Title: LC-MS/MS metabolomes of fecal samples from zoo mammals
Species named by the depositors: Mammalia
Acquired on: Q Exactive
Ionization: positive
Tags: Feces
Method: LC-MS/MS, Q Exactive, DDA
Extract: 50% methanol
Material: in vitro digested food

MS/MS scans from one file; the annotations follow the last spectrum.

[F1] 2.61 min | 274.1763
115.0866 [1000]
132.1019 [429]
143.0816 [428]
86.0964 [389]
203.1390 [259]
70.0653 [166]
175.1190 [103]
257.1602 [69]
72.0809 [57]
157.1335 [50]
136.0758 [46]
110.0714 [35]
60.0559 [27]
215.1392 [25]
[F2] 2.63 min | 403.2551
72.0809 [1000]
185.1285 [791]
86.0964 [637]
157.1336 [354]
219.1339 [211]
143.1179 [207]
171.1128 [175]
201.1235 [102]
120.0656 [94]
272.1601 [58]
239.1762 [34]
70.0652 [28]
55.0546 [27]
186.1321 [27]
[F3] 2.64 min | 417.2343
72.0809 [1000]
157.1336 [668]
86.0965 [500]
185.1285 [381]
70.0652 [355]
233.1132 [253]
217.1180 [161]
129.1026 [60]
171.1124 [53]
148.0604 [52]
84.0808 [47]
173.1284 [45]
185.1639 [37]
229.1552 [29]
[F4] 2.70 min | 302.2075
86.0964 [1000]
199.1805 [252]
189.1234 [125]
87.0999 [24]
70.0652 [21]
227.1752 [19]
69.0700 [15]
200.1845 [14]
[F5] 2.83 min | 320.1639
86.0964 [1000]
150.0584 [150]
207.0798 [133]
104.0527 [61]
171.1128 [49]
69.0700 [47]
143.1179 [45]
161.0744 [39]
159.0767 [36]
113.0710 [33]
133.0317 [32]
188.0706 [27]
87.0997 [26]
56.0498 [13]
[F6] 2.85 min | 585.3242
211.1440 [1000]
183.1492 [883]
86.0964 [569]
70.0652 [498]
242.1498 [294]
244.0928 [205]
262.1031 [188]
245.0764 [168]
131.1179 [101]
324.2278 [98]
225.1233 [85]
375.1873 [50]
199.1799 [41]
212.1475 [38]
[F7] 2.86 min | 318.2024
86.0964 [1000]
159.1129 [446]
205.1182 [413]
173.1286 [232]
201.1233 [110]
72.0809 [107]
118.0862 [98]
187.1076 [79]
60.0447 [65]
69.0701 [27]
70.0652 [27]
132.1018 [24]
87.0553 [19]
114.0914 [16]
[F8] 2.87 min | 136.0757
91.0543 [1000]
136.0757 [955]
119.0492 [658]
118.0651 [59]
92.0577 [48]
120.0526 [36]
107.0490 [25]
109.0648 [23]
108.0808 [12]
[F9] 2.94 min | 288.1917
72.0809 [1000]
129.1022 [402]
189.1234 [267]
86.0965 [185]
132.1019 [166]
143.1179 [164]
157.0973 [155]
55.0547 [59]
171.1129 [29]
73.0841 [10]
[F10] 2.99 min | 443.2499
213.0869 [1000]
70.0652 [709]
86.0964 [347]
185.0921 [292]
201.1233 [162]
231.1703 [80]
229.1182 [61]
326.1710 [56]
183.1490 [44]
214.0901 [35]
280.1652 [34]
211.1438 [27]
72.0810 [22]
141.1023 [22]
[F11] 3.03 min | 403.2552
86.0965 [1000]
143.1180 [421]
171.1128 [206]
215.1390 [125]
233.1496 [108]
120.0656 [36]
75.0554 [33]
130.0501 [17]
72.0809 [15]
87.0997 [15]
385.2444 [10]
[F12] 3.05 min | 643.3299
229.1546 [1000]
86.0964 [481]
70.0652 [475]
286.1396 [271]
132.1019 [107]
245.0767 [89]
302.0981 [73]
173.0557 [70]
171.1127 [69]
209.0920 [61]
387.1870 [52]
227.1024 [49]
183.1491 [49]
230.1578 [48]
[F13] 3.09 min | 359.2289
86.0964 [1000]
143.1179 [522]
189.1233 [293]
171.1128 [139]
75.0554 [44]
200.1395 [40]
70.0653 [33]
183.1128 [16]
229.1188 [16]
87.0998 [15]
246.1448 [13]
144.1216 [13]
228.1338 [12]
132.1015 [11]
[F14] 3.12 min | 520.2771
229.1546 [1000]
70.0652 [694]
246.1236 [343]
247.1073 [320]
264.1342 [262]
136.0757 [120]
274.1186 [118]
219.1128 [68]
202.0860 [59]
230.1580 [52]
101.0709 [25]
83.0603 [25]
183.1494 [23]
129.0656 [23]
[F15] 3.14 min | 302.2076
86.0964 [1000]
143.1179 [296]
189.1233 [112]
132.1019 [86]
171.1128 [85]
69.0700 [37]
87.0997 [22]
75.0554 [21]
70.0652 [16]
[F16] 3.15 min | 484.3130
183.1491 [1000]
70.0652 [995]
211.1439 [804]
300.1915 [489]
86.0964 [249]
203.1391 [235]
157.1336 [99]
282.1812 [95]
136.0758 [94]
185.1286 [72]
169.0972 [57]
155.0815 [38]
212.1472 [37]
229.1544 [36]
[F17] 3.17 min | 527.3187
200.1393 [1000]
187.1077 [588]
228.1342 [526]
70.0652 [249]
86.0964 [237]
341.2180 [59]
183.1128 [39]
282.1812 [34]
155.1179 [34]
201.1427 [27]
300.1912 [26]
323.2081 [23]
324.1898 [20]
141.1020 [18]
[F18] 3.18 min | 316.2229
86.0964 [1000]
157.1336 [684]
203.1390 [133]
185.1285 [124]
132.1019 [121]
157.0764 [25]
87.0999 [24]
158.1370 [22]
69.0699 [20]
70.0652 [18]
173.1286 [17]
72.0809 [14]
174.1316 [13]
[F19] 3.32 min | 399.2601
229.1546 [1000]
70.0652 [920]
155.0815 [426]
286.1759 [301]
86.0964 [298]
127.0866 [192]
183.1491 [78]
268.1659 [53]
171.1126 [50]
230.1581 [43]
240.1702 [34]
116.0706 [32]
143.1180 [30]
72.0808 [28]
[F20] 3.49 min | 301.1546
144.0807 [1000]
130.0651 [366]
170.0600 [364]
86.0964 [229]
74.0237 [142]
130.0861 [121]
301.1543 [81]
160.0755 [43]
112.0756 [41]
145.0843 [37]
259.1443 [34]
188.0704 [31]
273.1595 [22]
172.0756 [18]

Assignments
F1 (274.1763): C12H24N3O4+; most likely C12H23N3O4 as [M+H]+. No structure assigned.
Annotated peaks: 203.1390 C9H19N2O3+ loss of C3H5NO | 157.1335 C8H17N2O+ loss of C4H7NO3 | 143.0816 C6H11N2O2+ loss of C6H13NO2 | 136.0758 C8H10NO+ loss of C4H14N2O3 | 132.1019 C6H14NO2+ loss of C6H10N2O2 | 115.0866 C5H11N2O+ loss of C7H13NO3 | 86.0964 C5H12N+ loss of C7H12N2O4 | 72.0809 C4H10N+ | 70.0653 C4H8N+
Structure candidates for C12H23N3O4 [M+H]+, most likely first: 0.19 Ala-Ala-Leu, CC(C)CC(NC(=O)C(C)NC(=O)C(C)N)C(=O)O | 0.14 Ala-Ala-Ile, CCC(C)C(NC(=O)C(C)NC(=O)C(C)N)C(=O)O | 0.67 none of these
F2 (403.2551): C18H35N4O6+; most likely C18H34N4O6 as [M+H]+. No structure assigned. Class: Polypeptides.
Annotated peaks: 272.1601 C12H22N3O4+ loss of C6H13NO2 | 219.1339 C9H19N2O4+ loss of C9H16N2O2 | 201.1235 C9H17N2O3+ | 185.1285 C9H17N2O2+ | 171.1128 C8H15N2O2+ | 157.1336 C8H17N2O+ | 143.1179 C7H15N2O+ | 120.0656 C4H10NO3+ | 86.0964 C5H12N+ | 72.0809 C4H10N+
F3 (417.2343): C18H33N4O7+; most likely C18H32N4O7 as [M+H]+. No structure assigned. Class: Polypeptides.
Annotated peaks: 233.1132 C9H17N2O5+ loss of C9H16N2O2 | 217.1180 C9H17N2O4+ | 185.1285 C9H17N2O2+ | 173.1284 C8H17N2O2+ | 171.1124 C8H15N2O2+ | 157.1336 C8H17N2O+ | 148.0604 C5H10NO4+ | 129.1026 C6H13N2O+ | 86.0965 C5H12N+ | 84.0808 C5H10N+ | 72.0809 C4H10N+ | 70.0652 C4H8N+
Structure candidates for C18H32N4O7 [M+H]+, most likely first: 0.07 CC(C)CC(NC(=O)C(C)N)C(=O)NC(C(=O)NC(CC(=O)O)C(=O)O)C(C)C (in silico) | 0.03 CCC(C)C(NC(=O)C(C)N)C(=O)NC(C(=O)NC(CC(=O)O)C(=O)O)C(C)C (in silico) | 0.90 none of these
F4 (302.2075): C14H28N3O4+; most likely C14H27N3O4 as [M+H]+. No structure assigned.
Annotated peaks: 199.1805 C11H23N2O+ loss of C3H5NO3 | 189.1234 C8H17N2O3+ loss of C6H11NO | 86.0964 C5H12N+
F5 (320.1639): C13H26N3O4S+; most likely C13H25N3O4S as [M+H]+. No structure assigned. Class: Carboxylic acids and derivatives.
Annotated peaks: 207.0798 C7H15N2O3S+ loss of C6H11NO | 171.1128 C8H15N2O2+ loss of C5H11NO2S | 150.0584 C5H12NO2S+ loss of C8H14N2O2 | 143.1179 C7H15N2O+ loss of C6H11NO3S | 104.0527 C4H10NS+ | 86.0964 C5H12N+ | 69.0700 C5H9+
Structure candidates for C13H25N3O4S [M+H]+, most likely first: 0.49 Ile-Gly-Met, CCC(C)C(N)C(=O)NCC(=O)NC(CCSC)C(=O)O | 0.51 none of these
F6 (585.3242): C26H45N6O9+; most likely C26H44N6O9 as [M+H]+. No structure assigned.
Annotated peaks: 375.1873 C15H27N4O7+ | 324.2278 C17H30N3O3+ | 262.1031 C9H16N3O6+ | 245.0764 C9H13N2O6+ | 244.0928 C9H14N3O5+ | 242.1498 C11H20N3O3+ | 225.1233 C11H17N2O3+ | 211.1440 C11H19N2O2+ | 199.1799 C11H23N2O+ | 183.1492 C10H19N2O+ | 131.1179 C6H15N2O+ | 86.0964 C5H12N+ | 70.0652 C4H8N+
F7 (318.2024): C14H28N3O5+; most likely C14H27N3O5 as [M+H]+. No structure assigned. Class: Polypeptides.
Annotated peaks: 205.1182 C8H17N2O4+ loss of C6H11NO | 201.1233 C9H17N2O3+ loss of C5H11NO2 | 187.1076 C8H15N2O3+ loss of C6H13NO2 | 173.1286 C8H17N2O2+ loss of C6H11NO3 | 159.1129 C7H15N2O2+ loss of C7H13NO3 | 118.0862 C5H12NO2+ | 86.0964 C5H12N+ | 72.0809 C4H10N+ | 60.0447 C2H6NO+
F8 (136.0757): Ion formula C8H10NO+; adduct and structure open. Possibly formed in the source.
Annotated peaks: 136.0757 C8H10NO+ (precursor) | 119.0492 C8H7O+ loss of NH3 | 118.0651 C8H8N+ loss of H2O | 91.0543 C7H7+ loss of CH3NO
F9 (288.1917): C13H26N3O4+; most likely C13H25N3O4 as [M+H]+. No structure assigned. Class: Polypeptides.
Annotated peaks: 189.1234 C8H17N2O3+ loss of C5H9NO | 157.0973 C7H13N2O2+ loss of C6H13NO2 | 143.1179 C7H15N2O+ loss of C6H11NO3 | 132.1019 C6H14NO2+ loss of C7H12N2O2 | 129.1022 C6H13N2O+ loss of C7H13NO3 | 86.0965 C5H12N+ | 72.0809 C4H10N+ | 55.0547 C4H7+
Structure candidates for C13H25N3O4 [M+H]+, most likely first: 0.36 Val-Gly-Ile, CCC(C)C(NC(=O)CNC(=O)C(N)C(C)C)C(=O)O | 0.09 Val-Gly-Leu, CC(C)CC(NC(=O)CNC(=O)C(N)C(C)C)C(=O)O | 0.55 none of these
F10 (443.2499): C20H35N4O7+; most likely C20H34N4O7 as [M+H]+. No structure assigned. Class: Polypeptides.
Annotated peaks: 326.1710 C15H24N3O5+ loss of C5H11NO2 | 231.1703 C11H23N2O3+ | 229.1182 C10H17N2O4+ | 213.0869 C9H13N2O4+ | 201.1233 C9H17N2O3+ | 185.0921 C8H13N2O3+ | 183.1490 C10H19N2O+ | 86.0964 C5H12N+ | 70.0652 C4H8N+
Structure candidates for C20H34N4O7 [M+H]+, most likely first: 0.06 CC(C)CC(NC(=O)C(CC(=O)O)NC(=O)C1CCCN1)C(=O)NC(C(=O)O)C(C)C (in silico) | 0.04 CCC(C)C(NC(=O)C(CC(=O)O)NC(=O)C1CCCN1)C(=O)NC(C(=O)O)C(C)C (in silico) | 0.90 none of these
F11 (403.2552): C18H35N4O6+; most likely C18H34N4O6 as [M+H]+. No structure assigned. Class: Polypeptides.
Annotated peaks: 233.1496 C10H21N2O4+ loss of C8H14N2O2 | 215.1390 C10H19N2O3+ loss of C8H16N2O3 | 171.1128 C8H15N2O2+ | 143.1180 C7H15N2O+ | 86.0965 C5H12N+
F12 (643.3299): C28H47N6O11+; most likely C28H46N6O11 as [M+H]+. No structure assigned. Class: Polypeptides.
Annotated peaks: 302.0981 C11H16N3O7+ | 286.1396 C12H20N3O5+ | 245.0767 C9H13N2O6+ | 229.1546 C11H21N2O3+ | 227.1024 C10H15N2O4+ | 209.0920 C10H13N2O3+ | 183.1491 C10H19N2O+ | 173.0557 C6H9N2O4+ | 171.1127 C8H15N2O2+ | 132.1019 C6H14NO2+ | 86.0964 C5H12N+ | 70.0652 C4H8N+
F13 (359.2289): C16H31N4O5+; most likely C16H30N4O5 as [M+H]+. No structure assigned. Class: Polypeptides.
Annotated peaks: 200.1395 C9H18N3O2+ loss of C7H13NO3 | 189.1233 C8H17N2O3+ loss of C8H14N2O2 | 171.1128 C8H15N2O2+ loss of C8H16N2O3 | 143.1179 C7H15N2O+ | 86.0964 C5H12N+ | 75.0554 C2H7N2O+
F14 (520.2771): Ion formula C25H38N5O7+; adduct and structure open.
Annotated peaks: 274.1186 C14H16N3O3+ | 264.1342 C13H18N3O3+ | 247.1073 C13H15N2O3+ | 246.1236 C13H16N3O2+ | 229.1546 C11H21N2O3+ | 219.1128 C12H15N2O2+ | 202.0860 C12H12NO2+ | 136.0757 C8H10NO+ | 70.0652 C4H8N+
F15 (302.2076): C14H28N3O4+; most likely C14H27N3O4 as [M+H]+. No structure assigned.
Annotated peaks: 189.1233 C8H17N2O3+ loss of C6H11NO | 171.1128 C8H15N2O2+ loss of C6H13NO2 | 143.1179 C7H15N2O+ loss of C7H13NO3 | 132.1019 C6H14NO2+ loss of C8H14N2O2 | 86.0964 C5H12N+
Structure candidates for C14H27N3O4 [M+H]+, most likely first: 0.17 Gly-Ile-Ile, CCC(C)C(NC(=O)C(NC(=O)CN)C(C)CC)C(=O)O | 0.05 Gly-Leu-Ile, CCC(C)C(NC(=O)C(CC(C)C)NC(=O)CN)C(=O)O | 0.04 Gly-Ile-Leu, CCC(C)C(NC(=O)CN)C(=O)NC(CC(C)C)C(=O)O | 0.74 none of these
F16 (484.3130): C23H42N5O6+; most likely C23H41N5O6 as [M+H]+. No structure assigned. Class: Polypeptides.
Annotated peaks: 300.1915 C14H26N3O4+ loss of C9H16N2O2 | 282.1812 C14H24N3O3+ | 211.1439 C11H19N2O2+ | 203.1391 C9H19N2O3+ | 185.1286 C9H17N2O2+ | 183.1491 C10H19N2O+ | 169.0972 C8H13N2O2+ | 157.1336 C8H17N2O+ | 136.0758 C8H10NO+ | 86.0964 C5H12N+ | 70.0652 C4H8N+
Structure candidates for C23H41N5O6 [M+H]+, most likely first: 0.09 CCC(C)C(N)C(=O)N1CCCC1C(=O)NC(C)C(=O)NC(C(=O)NC(C)C(=O)O)C(C)CC (in silico) | 0.03 CCC(C)C(NC(=O)C(C)NC(=O)C1CCCN1C(=O)C(N)CC(C)C)C(=O)NC(C)C(=O)O (in silico) | 0.88 none of these
F17 (527.3187): C24H43N6O7+; most likely C24H42N6O7 as [M+H]+. No structure assigned. Class: Polypeptides.
Annotated peaks: 341.2180 C16H29N4O4+ loss of C8H14N2O3 | 228.1342 C10H18N3O3+ | 200.1393 C9H18N3O2+ | 187.1077 C8H15N2O3+ | 86.0964 C5H12N+ | 70.0652 C4H8N+
F18 (316.2229): C15H30N3O4+; most likely C15H29N3O4 as [M+H]+. No structure assigned.
Annotated peaks: 203.1390 C9H19N2O3+ loss of C6H11NO | 185.1285 C9H17N2O2+ loss of C6H13NO2 | 157.1336 C8H17N2O+ loss of C7H13NO3 | 132.1019 C6H14NO2+ loss of C9H16N2O2 | 86.0964 C5H12N+
Structure candidates for C15H29N3O4 [M+H]+, most likely first: 0.08 Ala-Ile-Ile, CCC(C)C(NC(=O)C(NC(=O)C(C)N)C(C)CC)C(=O)O | 0.06 Ala-Ile-Leu, CCC(C)C(NC(=O)C(C)N)C(=O)NC(CC(C)C)C(=O)O | 0.05 Ala-Leu-Ile, CCC(C)C(NC(=O)C(CC(C)C)NC(=O)C(C)N)C(=O)O | 0.03 Ala-Leu-Leu, CC(C)CC(NC(=O)C(CC(C)C)NC(=O)C(C)N)C(=O)O | 0.78 none of these
F19 (399.2601): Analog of diprotin A (CCC(C)C(N)C(=O)N1CCCC1C(=O)NC(C(=O)O)C(C)CC); mass difference +57.0215, +C2H3NO. Likely C19H34N4O5, observed as [M+H]+. The scaffold is a hypothesis.
Annotated peaks: 286.1759 C13H24N3O4+ loss of C6H11NO | 268.1659 C13H22N3O3+ loss of C6H13NO2 | 240.1702 C12H22N3O2+ loss of C7H13NO3 | 229.1546 C11H21N2O3+ loss of C8H14N2O2 | 183.1491 C10H19N2O+ | 155.0815 C7H11N2O2+ | 143.1180 C7H15N2O+ | 127.0866 C6H11N2O+ | 116.0706 C5H10NO2+ | 86.0964 C5H12N+ | 72.0808 C4H10N+ | 70.0652 C4H8N+
F20 (301.1546): Ion formula C17H21N2O3+; adduct and structure open.
Annotated peaks: 301.1543 C17H21N2O3+ (precursor) | 170.0600 C11H8NO+ loss of C6H13NO2 | 160.0755 C10H10NO+ loss of C7H11NO2 | 144.0807 C10H10N+ loss of C7H11NO3 | 130.0861 C6H12NO2+ loss of C11H9NO | 130.0651 C9H8N+ loss of C8H13NO3 | 112.0756 C6H10NO+ loss of C11H11NO2 | 86.0964 C5H12N+ | 74.0237 C2H4NO2+
